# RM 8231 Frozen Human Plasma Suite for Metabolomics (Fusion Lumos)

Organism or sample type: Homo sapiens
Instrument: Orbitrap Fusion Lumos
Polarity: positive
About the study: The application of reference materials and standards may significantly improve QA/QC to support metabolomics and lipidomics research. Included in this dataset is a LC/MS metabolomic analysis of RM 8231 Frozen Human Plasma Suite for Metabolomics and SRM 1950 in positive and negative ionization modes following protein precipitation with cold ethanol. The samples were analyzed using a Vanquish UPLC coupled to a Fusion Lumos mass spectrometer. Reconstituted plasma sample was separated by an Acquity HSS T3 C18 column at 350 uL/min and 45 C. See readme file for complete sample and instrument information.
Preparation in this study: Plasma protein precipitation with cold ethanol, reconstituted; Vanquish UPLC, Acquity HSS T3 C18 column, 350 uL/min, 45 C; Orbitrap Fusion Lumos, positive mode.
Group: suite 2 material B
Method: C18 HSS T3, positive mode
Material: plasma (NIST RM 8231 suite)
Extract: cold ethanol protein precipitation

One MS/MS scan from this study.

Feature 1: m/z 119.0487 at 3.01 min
strong (10-100%): m/z 119.0483 [C8H7O+ precursor]; 91.0535 [C7H7+ (CO lost)]; 65.0380 [C5H5+ (C3H2O lost)]
weak (0-10%): m/z 105.0025; 86.9921
Call: Composition C8H7O+; not identified further. May be an in-source fragment. (p = 0.99)
